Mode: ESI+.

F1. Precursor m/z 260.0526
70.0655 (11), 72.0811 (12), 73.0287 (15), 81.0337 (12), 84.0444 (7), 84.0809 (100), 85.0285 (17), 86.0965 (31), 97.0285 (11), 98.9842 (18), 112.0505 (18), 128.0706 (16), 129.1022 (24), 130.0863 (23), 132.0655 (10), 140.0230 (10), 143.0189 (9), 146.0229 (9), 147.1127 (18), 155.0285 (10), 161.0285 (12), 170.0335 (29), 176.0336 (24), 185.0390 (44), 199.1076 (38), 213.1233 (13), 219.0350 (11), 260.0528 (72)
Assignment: Ion C8H15KNO6+, likely [M+K]+ of C8H15NO6; structure open. Another ion of the same compound would help confirm this. Retention time: 0.3 min.
Assigned peaks: 70.0655 C4H8N+; 72.0811 C4H10N+; 73.0287 C3H5O2+; 81.0337 C5H5O+; 84.0444 C4H6NO+; 84.0809 C5H10N+; 85.0285 C4H5O2+; 86.0965 C5H12N+; 97.0285 C5H5O2+; 98.9842 C2H4KO2+; 128.0706 C6H10NO2+; 130.0863 C6H12NO2+; 132.0655 C5H10NO3+; 260.0528 precursor

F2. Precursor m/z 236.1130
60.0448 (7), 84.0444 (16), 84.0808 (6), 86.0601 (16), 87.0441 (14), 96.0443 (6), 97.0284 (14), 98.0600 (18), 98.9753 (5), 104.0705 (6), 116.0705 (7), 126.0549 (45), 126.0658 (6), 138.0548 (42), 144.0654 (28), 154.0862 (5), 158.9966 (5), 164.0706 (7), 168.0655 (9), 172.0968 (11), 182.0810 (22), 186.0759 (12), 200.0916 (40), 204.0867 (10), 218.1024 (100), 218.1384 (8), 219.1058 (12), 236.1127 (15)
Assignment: Ion C9H18NO6+, likely [M+H]+ of C9H17NO6; structure open. Retention time: 0.3 min.
Assigned peaks: 60.0448 C2H6NO+; 84.0444 C4H6NO+; 84.0808 C5H10N+; 86.0601 C4H8NO+; 87.0441 C4H7O2+; 96.0443 C5H6NO+; 97.0284 C5H5O2+; 98.0600 C5H8NO+; 104.0705 C4H10NO2+; 116.0705 C5H10NO2+; 126.0549 C6H8NO2+; 138.0548 C7H8NO2+ (C2H10O4 lost); 144.0654 C6H10NO3+ (C3H8O3 lost); 154.0862 C8H12NO2+ (CH6O4 lost); 164.0706 C9H10NO2+ (H8O4 lost); 168.0655 C8H10NO3+ (CH8O3 lost); 172.0968 C8H14NO3+ (CH2O2 + H2O lost); 182.0810 C9H12NO3+ (3 H2O lost); 186.0759 C8H12NO4+ (CH6O2 lost); 200.0916 C9H14NO4+ (2 H2O lost); 204.0867 C8H14NO5+ (CH4O lost); 218.1024 C9H16NO5+ (H2O lost); 236.1127 precursor

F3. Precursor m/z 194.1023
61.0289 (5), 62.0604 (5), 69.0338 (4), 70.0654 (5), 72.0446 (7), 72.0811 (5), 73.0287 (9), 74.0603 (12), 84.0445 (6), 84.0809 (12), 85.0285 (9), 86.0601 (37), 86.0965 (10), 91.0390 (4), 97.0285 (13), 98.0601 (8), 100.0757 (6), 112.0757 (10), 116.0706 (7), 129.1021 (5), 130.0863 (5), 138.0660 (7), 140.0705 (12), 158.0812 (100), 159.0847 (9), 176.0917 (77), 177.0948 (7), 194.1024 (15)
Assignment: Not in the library, but it fragments like Kanosamine (NC(C(O)C=O)C(O)C(O)CO) offset by +14.0157 = +CH2. Likely C7H15NO5, observed as [M+H]+. The link is tentative. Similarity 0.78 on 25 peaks. Retention time: 0.3 min.
Assigned peaks: 61.0289 C2H5O2+; 69.0338 C4H5O+; 70.0654 C4H8N+; 72.0446 C3H6NO+; 73.0287 C3H5O2+; 74.0603 C3H8NO+; 84.0445 C4H6NO+; 84.0809 C5H10N+; 85.0285 C4H5O2+; 86.0601 C4H8NO+; 97.0285 C5H5O2+ (C2H11NO3 lost); 98.0601 C5H8NO+ (C2H8O4 lost); 100.0757 C5H10NO+ (C2H6O4 lost); 112.0757 C6H10NO+ (CH6O4 lost); 116.0706 C5H10NO2+ (C2H6O3 lost); 130.0863 C6H12NO2+ (CH2O2 + H2O lost); 140.0705 C7H10NO2+ (3 H2O lost); 158.0812 C7H12NO3+ (2 H2O lost); 176.0917 C7H14NO4+ (H2O lost); 194.1024 precursor

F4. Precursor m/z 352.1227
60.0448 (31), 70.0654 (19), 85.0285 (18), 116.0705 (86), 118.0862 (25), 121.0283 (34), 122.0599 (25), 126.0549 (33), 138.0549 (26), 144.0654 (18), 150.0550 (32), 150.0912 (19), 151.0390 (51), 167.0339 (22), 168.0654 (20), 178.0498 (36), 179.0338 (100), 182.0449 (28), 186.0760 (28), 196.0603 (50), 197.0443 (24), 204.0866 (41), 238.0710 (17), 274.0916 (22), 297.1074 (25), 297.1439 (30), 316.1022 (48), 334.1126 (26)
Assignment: Ion C13H22NO10+, likely [M+H]+ of C13H21NO10; structure open. Retention time: 0.3 min.
Candidates for C13H21NO10 [M+H]+, with the chance of each: N-Acetyl-9-O-acetylneuraminic acid, CC(=O)NC1C(O)CC(O)(C(=O)O)OC1C(O)C(O)COC(C)=O, p=0.23; 7-O-Acetyl-N-acetylneuraminic acid, CC(=O)NC1C(O)CC(O)(C(=O)O)OC1C(OC(C)=O)C(O)CO, p=0.07; CC(=O)NC1C(OC(C)=O)CC(O)(C(=O)O)OC1C(O)C(O)CO, p=0.05; not listed, p=0.65
Assigned peaks: 60.0448 C2H6NO+; 70.0654 C4H8N+; 85.0285 C4H5O2+; 116.0705 C5H10NO2+; 118.0862 C5H12NO2+; 121.0283 C7H5O2+; 122.0599 C7H8NO+; 126.0549 C6H8NO2+; 138.0549 C7H8NO2+; 144.0654 C6H10NO3+; 150.0550 C8H8NO2+; 150.0912 C9H12NO+; 151.0390 C8H7O3+; 167.0339 C8H7O4+; 168.0654 C8H10NO3+; 178.0498 C9H8NO3+; 179.0338 C9H7O4+; 182.0449 C8H8NO4+; 186.0760 C8H12NO4+; 204.0866 C8H14NO5+; 238.0710 C11H12NO5+; 274.0916 C11H16NO7+ (C2H6O3 lost); 316.1022 C13H18NO8+ (2 H2O lost); 334.1126 C13H20NO9+ (H2O lost)

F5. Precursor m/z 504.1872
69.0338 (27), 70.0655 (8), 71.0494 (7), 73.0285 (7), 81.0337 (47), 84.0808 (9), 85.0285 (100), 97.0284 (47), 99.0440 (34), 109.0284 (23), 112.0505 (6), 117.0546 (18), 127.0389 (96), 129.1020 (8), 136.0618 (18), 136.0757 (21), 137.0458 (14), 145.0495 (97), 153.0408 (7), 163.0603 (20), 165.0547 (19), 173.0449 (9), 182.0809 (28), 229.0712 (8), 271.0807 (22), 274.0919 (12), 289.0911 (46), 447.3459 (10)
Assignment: Ion formula C18H34NO15+; adduct and structure open. Retention time: 0.4 min.
Assigned peaks: 69.0338 C4H5O+; 71.0494 C4H7O+; 73.0285 C3H5O2+; 81.0337 C5H5O+; 85.0285 C4H5O2+; 97.0284 C5H5O2+; 99.0440 C5H7O2+; 109.0284 C6H5O2+; 117.0546 C5H9O3+; 127.0389 C6H7O3+; 145.0495 C6H9O4+; 163.0603 C6H11O5+; 165.0547 C9H9O3+; 173.0449 C7H9O5+; 182.0809 C9H12NO3+; 229.0712 C10H13O6+; 271.0807 C12H15O7+; 274.0919 C11H16NO7+

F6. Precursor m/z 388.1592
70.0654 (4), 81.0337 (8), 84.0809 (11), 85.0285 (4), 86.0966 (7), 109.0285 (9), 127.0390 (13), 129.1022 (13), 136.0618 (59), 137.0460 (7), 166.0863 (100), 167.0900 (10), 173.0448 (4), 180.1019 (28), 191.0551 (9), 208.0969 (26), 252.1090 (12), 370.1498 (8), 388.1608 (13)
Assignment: Ion formula C17H26NO9+; adduct and structure open. Retention time: 0.4 min.
Assigned peaks: 70.0654 C4H8N+; 81.0337 C5H5O+; 84.0809 C5H10N+; 85.0285 C4H5O2+; 86.0966 C5H12N+; 109.0285 C6H5O2+; 127.0390 C6H7O3+; 166.0863 C9H12NO2+; 173.0448 C7H9O5+; 180.1019 C10H14NO2+; 191.0551 C7H11O6+; 208.0969 C11H14NO3+; 252.1090 C9H18NO7+; 370.1498 C17H24NO8+ (H2O lost); 388.1608 precursor

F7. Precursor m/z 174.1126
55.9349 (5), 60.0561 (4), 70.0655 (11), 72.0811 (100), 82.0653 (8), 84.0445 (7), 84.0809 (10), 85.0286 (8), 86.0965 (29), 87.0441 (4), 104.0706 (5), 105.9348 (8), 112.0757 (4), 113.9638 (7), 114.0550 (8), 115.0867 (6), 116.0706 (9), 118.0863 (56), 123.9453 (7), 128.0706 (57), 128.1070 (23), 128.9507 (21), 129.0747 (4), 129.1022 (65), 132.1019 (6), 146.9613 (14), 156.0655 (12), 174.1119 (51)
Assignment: Ion C8H16NO3+, likely [M+H]+ of C8H15NO3; structure open. Retention time: 0.4 min.
Assigned peaks: 70.0655 C4H8N+; 72.0811 C4H10N+; 82.0653 C5H8N+ (C3H8O3 lost); 84.0445 C4H6NO+ (C4H10O2 lost); 84.0809 C5H10N+ (C3H6O3 lost); 85.0286 C4H5O2+ (C4H11NO lost); 86.0965 C5H12N+ (C3H4O3 lost); 87.0441 C4H7O2+ (C4H9NO lost); 104.0706 C4H10NO2+ (C4H6O lost); 112.0757 C6H10NO+ (C2H6O2 lost); 114.0550 C5H8NO2+ (C3H8O lost); 116.0706 C5H10NO2+ (C3H6O lost); 118.0863 C5H12NO2+ (C3H4O lost); 128.0706 C6H10NO2+ (C2H6O lost); 128.1070 C7H14NO+ (CH2O2 lost); 132.1019 C6H14NO2+ (C2H2O lost); 174.1119 precursor

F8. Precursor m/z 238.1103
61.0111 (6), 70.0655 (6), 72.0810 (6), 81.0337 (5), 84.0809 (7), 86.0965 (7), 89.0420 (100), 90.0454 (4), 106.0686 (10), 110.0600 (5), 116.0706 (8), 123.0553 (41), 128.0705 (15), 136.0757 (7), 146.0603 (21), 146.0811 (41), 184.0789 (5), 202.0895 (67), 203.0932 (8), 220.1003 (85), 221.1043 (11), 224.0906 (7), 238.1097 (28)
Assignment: Ion C9H20NO4S+, likely [M+H]+ of C9H19NO4S; structure open. Retention time: 0.4 min.
Candidates for C9H19NO4S [M+H]+, with the chance of each: CSCCCNCC(=O)C(O)C(O)CO (in silico), p=0.19; not listed, p=0.81
Assigned peaks: 61.0111 C2H5S+; 70.0655 C4H8N+; 72.0810 C4H10N+; 81.0337 C5H5O+; 84.0809 C5H10N+; 86.0965 C5H12N+; 89.0420 C4H9S+; 106.0686 C4H12NS+; 110.0600 C6H8NO+; 116.0706 C5H10NO2+; 128.0705 C6H10NO2+; 136.0757 C8H10NO+; 146.0811 C6H12NO3+ (C3H8OS lost); 184.0789 C9H14NOS+ (3 H2O lost); 202.0895 C9H16NO2S+ (2 H2O lost); 220.1003 C9H18NO3S+ (H2O lost); 238.1097 precursor

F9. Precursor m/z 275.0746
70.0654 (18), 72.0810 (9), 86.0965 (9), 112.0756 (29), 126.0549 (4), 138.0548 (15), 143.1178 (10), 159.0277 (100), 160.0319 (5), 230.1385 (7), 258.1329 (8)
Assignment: Ion C10H12N4NaO4+, likely [M+Na]+ of C10H12N4O4; structure open. Retention time: 0.5 min.
Candidates for C10H12N4O4 [M+Na]+, with the chance of each: Deoxyinosine, O=c1[nH]cnc2c1ncn2C1CC(O)C(CO)O1, p=0.28; not listed, p=0.72
Assigned peaks: 70.0654 C4H8N+; 72.0810 C4H10N+; 112.0756 C6H10NO+; 126.0549 C6H8NO2+; 138.0548 C7H8NO2+; 159.0277 C5H4N4NaO+

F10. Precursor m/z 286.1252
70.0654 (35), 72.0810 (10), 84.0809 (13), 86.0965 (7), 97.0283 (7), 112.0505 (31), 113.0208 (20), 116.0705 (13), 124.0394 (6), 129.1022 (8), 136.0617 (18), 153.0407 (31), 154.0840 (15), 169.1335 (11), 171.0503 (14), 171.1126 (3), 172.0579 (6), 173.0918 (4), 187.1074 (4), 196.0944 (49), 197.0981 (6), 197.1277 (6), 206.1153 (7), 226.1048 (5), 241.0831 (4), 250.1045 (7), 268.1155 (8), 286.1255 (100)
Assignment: Ion formula C11H21NNaO6+; adduct and structure open. Another ion of the same compound would help confirm this. Retention time: 0.5 min.
Assigned peaks: 70.0654 C4H8N+; 72.0810 C4H10N+; 84.0809 C5H10N+; 86.0965 C5H12N+; 97.0283 C5H5O2+; 113.0208 C3H6NaO3+; 116.0705 C5H10NO2+; 124.0394 C6H6NO2+; 154.0840 C6H13NNaO2+; 172.0579 C5H11NNaO4+; 196.0944 C8H15NNaO3+ (C3H6O3 lost); 206.1153 C10H17NNaO2+ (CH4O4 lost); 226.1048 C9H17NNaO4+ (C2H4O2 lost); 268.1155 C11H19NNaO5+ (H2O lost); 286.1255 precursor

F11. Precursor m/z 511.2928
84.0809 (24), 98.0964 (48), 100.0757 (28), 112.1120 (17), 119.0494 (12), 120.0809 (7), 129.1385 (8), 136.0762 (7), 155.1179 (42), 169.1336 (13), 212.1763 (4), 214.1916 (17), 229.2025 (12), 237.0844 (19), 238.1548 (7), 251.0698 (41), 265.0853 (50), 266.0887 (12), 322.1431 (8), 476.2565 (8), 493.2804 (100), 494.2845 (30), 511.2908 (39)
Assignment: Ion C28H39N4O5+, likely [M+H]+ of C28H38N4O5; structure open. Retention time: 0.6 min.
Assigned peaks: 84.0809 C5H10N+; 98.0964 C6H12N+; 100.0757 C5H10NO+; 112.1120 C7H14N+; 119.0494 C8H7O+; 120.0809 C8H10N+; 129.1385 C7H17N2+; 136.0762 C8H10NO+; 155.1179 C8H15N2O+; 169.1336 C9H17N2O+; 212.1763 C11H22N3O+; 214.1916 C11H24N3O+; 229.2025 C11H25N4O+; 238.1548 C12H20N3O2+; 251.0698 C16H11O3+; 265.0853 C17H13O3+; 322.1431 C20H20NO3+; 476.2565 C28H34N3O4+ (H2O + NH3 lost); 493.2804 C28H37N4O4+ (H2O lost); 511.2908 precursor

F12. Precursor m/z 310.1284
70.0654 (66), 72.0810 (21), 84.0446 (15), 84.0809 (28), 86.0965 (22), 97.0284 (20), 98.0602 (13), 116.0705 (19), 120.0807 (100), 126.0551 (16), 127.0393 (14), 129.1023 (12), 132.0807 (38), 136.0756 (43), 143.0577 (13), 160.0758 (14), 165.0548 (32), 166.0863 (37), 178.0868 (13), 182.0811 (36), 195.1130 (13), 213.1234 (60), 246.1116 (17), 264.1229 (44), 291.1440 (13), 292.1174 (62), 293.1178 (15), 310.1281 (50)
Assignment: Ion formula probably C15H20NO6+. Retention time: 0.6 min.
Assigned peaks: 70.0654 C4H8N+; 72.0810 C4H10N+; 84.0446 C4H6NO+; 84.0809 C5H10N+; 86.0965 C5H12N+; 97.0284 C5H5O2+; 98.0602 C5H8NO+; 116.0705 C5H10NO2+; 120.0807 C8H10N+; 126.0551 C6H8NO2+; 127.0393 C6H7O3+; 132.0807 C9H10N+; 136.0756 C8H10NO+; 160.0758 C10H10NO+; 165.0548 C9H9O3+; 166.0863 C9H12NO2+; 178.0868 C10H12NO2+; 182.0811 C9H12NO3+; 246.1116 C14H16NO3+ (CH2O2 + H2O lost); 264.1229 C14H18NO4+ (CH2O2 lost); 292.1174 C15H18NO5+ (H2O lost); 310.1281 precursor

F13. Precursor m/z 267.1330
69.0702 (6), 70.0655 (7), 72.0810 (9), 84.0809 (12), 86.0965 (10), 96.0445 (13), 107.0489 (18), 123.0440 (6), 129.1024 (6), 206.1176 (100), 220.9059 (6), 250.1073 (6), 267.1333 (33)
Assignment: Ion formula C13H19N2O4+; adduct and structure open. Retention time: 0.7 min.
Assigned peaks: 69.0702 C5H9+; 70.0655 C4H8N+; 72.0810 C4H10N+; 84.0809 C5H10N+; 86.0965 C5H12N+; 96.0445 C5H6NO+; 107.0489 C7H7O+; 123.0440 C7H7O2+; 129.1024 C6H13N2O+; 206.1176 C12H16NO2+ (CH3NO2 lost); 250.1073 C13H16NO4+ (NH3 lost); 267.1333 precursor

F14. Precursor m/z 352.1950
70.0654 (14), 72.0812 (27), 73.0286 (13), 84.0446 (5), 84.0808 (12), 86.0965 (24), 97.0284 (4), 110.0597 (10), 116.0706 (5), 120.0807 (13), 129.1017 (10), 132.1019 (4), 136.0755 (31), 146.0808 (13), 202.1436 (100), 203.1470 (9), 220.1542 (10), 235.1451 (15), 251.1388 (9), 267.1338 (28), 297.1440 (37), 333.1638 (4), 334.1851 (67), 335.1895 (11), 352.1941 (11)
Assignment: Ion C15H30NO8+, likely [M+H]+ of C15H29NO8; structure open. Retention time: 0.8 min.
Assigned peaks: 70.0654 C4H8N+; 72.0812 C4H10N+; 73.0286 C3H5O2+; 84.0446 C4H6NO+; 84.0808 C5H10N+; 86.0965 C5H12N+; 97.0284 C5H5O2+; 110.0597 C6H8NO+; 116.0706 C5H10NO2+; 120.0807 C8H10N+; 132.1019 C6H14NO2+; 136.0755 C8H10NO+; 146.0808 C6H12NO3+; 202.1436 C10H20NO3+; 220.1542 C10H22NO4+; 334.1851 C15H28NO7+ (H2O lost); 352.1941 precursor

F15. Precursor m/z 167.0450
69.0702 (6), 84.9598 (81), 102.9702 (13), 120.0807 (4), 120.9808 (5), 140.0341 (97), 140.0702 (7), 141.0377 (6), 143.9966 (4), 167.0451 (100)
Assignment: Ion C7H7N2O3+, likely [M+H]+ of C7H6N2O3; structure open. Retention time: 0.8 min.
Candidates for C7H6N2O3 [M+H]+, with the chance of each: 6-carbamoylpyridine-2-carboxylic acid, NC(=O)c1cccc(C(=O)O)n1, p=0.12; 2-carbamoylpyridine-4-carboxylic acid, NC(=O)c1cc(C(=O)O)ccn1, p=0.08; not listed, p=0.80
Assigned peaks: 140.0341 C6H6NO3+ (HCN lost); 167.0451 precursor

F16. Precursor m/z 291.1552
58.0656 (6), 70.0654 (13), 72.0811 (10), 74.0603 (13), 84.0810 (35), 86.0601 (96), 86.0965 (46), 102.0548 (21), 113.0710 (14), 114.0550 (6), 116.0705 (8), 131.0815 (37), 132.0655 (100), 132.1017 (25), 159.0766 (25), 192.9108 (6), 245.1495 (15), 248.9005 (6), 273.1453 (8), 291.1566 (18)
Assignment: Ion C12H23N2O6+, likely [M+H]+ of C12H22N2O6; structure open. Retention time: 0.8 min.
Assigned peaks: 58.0656 C3H8N+; 70.0654 C4H8N+; 72.0811 C4H10N+; 74.0603 C3H8NO+; 84.0810 C5H10N+; 86.0601 C4H8NO+; 86.0965 C5H12N+; 102.0548 C4H8NO2+; 113.0710 C5H9N2O+; 114.0550 C5H8NO2+; 116.0705 C5H10NO2+; 131.0815 C5H11N2O2+; 132.0655 C5H10NO3+; 132.1017 C6H14NO2+; 159.0766 C6H11N2O3+; 245.1495 C11H21N2O4+ (CH2O2 lost); 273.1453 C12H21N2O5+ (H2O lost); 291.1566 precursor

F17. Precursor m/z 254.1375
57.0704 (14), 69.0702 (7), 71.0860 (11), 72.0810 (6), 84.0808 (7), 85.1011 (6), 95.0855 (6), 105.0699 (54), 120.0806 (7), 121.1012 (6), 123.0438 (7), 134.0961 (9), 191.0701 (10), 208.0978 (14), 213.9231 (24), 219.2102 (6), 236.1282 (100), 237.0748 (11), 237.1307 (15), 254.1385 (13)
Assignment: Ion formula probably C13H20NO4+. Retention time: 1.1 min.
Assigned peaks: 57.0704 C4H9+; 69.0702 C5H9+; 71.0860 C5H11+; 72.0810 C4H10N+; 84.0808 C5H10N+; 85.1011 C6H13+; 95.0855 C7H11+; 105.0699 C8H9+; 120.0806 C8H10N+; 121.1012 C9H13+; 123.0438 C7H7O2+; 134.0961 C9H12N+; 191.0701 C11H11O3+ (C2H9NO lost); 208.0978 C11H14NO3+ (C2H6O lost); 236.1282 C13H18NO3+ (H2O lost); 254.1385 precursor

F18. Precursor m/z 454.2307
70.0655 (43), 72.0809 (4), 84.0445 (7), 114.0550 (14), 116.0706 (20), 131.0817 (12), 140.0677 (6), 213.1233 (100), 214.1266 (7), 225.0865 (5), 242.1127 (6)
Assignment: Ion formula C20H32N5O7+; adduct and structure open. Retention time: 1.3 min.
Assigned peaks: 70.0655 C4H8N+; 72.0809 C4H10N+; 84.0445 C4H6NO+; 114.0550 C5H8NO2+; 116.0706 C5H10NO2+; 131.0817 C5H11N2O2+; 213.1233 C10H17N2O3+; 225.0865 C10H13N2O4+; 242.1127 C10H16N3O4+

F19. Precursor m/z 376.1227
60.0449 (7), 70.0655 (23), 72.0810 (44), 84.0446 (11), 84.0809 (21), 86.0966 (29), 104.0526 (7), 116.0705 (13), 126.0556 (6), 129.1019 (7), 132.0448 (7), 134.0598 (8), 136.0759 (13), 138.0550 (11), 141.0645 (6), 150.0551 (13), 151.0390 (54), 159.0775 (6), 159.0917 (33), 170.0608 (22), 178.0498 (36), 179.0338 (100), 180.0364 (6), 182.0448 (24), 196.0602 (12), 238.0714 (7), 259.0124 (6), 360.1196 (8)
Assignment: Ion C15H22NO10+, likely [M+H]+ of C15H21NO10; structure open. Retention time: 1.3 min.
Assigned peaks: 60.0449 C2H6NO+; 70.0655 C4H8N+; 72.0810 C4H10N+; 84.0446 C4H6NO+; 84.0809 C5H10N+; 86.0966 C5H12N+; 116.0705 C5H10NO2+; 126.0556 C6H8NO2+; 132.0448 C8H6NO+; 134.0598 C8H8NO+; 136.0759 C8H10NO+; 138.0550 C7H8NO2+; 150.0551 C8H8NO2+; 151.0390 C8H7O3+; 170.0608 C11H8NO+; 178.0498 C9H8NO3+; 179.0338 C9H7O4+; 182.0448 C8H8NO4+; 196.0602 C9H10NO4+; 238.0714 C11H12NO5+

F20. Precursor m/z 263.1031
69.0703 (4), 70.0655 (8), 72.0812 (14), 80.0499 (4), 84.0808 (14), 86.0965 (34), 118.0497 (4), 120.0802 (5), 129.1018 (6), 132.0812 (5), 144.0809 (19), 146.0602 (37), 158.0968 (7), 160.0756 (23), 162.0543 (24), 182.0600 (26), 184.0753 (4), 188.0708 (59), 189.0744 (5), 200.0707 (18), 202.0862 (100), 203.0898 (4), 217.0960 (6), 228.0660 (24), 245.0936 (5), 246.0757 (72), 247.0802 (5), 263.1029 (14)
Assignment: Ion C13H15N2O4+, likely [M+H]+ of C13H14N2O4; structure open. Retention time: 1.3 min.
Candidates for C13H14N2O4 [M+H]+, with the chance of each: 2-(1H-indol-3-ylmethylamino)butanedioic acid, O=C(O)CC(NCc1c[nH]c2ccccc12)C(=O)O, p=0.10; not listed, p=0.90
Assigned peaks: 69.0703 C5H9+; 70.0655 C4H8N+; 72.0812 C4H10N+; 80.0499 C5H6N+; 84.0808 C5H10N+; 118.0497 C4H8NO3+; 120.0802 C8H10N+; 132.0812 C9H10N+; 144.0809 C10H10N+; 146.0602 C9H8NO+; 158.0968 C11H12N+; 160.0756 C10H10NO+; 162.0543 C9H8NO2+; 182.0600 C12H8NO+ (CH7NO3 lost); 184.0753 C12H10NO+ (CH5NO3 lost); 188.0708 C11H10NO2+ (C2H5NO2 lost); 200.0707 C12H10NO2+ (CH5NO2 lost); 202.0862 C12H12NO2+ (CH3NO2 lost); 217.0960 C12H13N2O2+ (CH2O2 lost); 228.0660 C13H10NO3+ (H2O + NH3 lost); 246.0757 C13H12NO4+ (NH3 lost); 263.1029 precursor

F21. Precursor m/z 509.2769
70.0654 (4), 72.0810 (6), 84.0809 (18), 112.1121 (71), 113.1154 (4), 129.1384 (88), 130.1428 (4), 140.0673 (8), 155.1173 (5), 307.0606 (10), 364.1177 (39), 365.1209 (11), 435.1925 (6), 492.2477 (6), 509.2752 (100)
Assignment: Ion C28H37N4O5+, likely [M+H]+ of C28H36N4O5; structure open. Retention time: 1.3 min.
Assigned peaks: 70.0654 C4H8N+; 72.0810 C4H10N+; 84.0809 C5H10N+; 112.1121 C7H14N+; 129.1384 C7H17N2+; 155.1173 C8H15N2O+; 307.0606 C18H11O5+; 364.1177 C21H18NO5+; 435.1925 C25H27N2O5+ (C3H10N2 lost); 492.2477 C28H34N3O5+ (NH3 lost); 509.2752 precursor

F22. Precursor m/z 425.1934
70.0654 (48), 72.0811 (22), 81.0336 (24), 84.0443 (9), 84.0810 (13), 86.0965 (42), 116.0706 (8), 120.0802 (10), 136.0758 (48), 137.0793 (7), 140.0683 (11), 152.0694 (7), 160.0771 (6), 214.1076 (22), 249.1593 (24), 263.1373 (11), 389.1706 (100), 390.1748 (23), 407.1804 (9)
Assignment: Ion C20H29N2O8+, likely [M+H]+ of C20H28N2O8; structure open. Retention time: 1.3 min.
Candidates for C20H28N2O8 [M+H]+, with the chance of each: O=C(O)C(Cc1ccccc1)NC(=O)C1CCCN1CC(=O)C(O)C(O)C(O)CO (in silico), p=0.12; O=C(O)C(Cc1ccccc1)NC(=O)C1CCCN1CC1(O)OC(CO)C(O)C1O (in silico), p=0.07; not listed, p=0.81
Assigned peaks: 70.0654 C4H8N+; 72.0811 C4H10N+; 81.0336 C5H5O+; 84.0443 C4H6NO+; 84.0810 C5H10N+; 86.0965 C5H12N+; 116.0706 C5H10NO2+; 120.0802 C8H10N+; 136.0758 C8H10NO+; 214.1076 C10H16NO4+; 249.1593 C14H21N2O2+; 263.1373 C14H19N2O3+; 389.1706 C20H25N2O6+ (2 H2O lost); 407.1804 C20H27N2O7+ (H2O lost)

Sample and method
Sample origin: Mus musculus
Instrument: Q Exactive
Material: feces
Method: C18 UHPLC, Q Exactive, positive mode
Strain: C57BL/6N
Data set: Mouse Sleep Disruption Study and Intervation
Tags: Sleep Disruption
MassIVE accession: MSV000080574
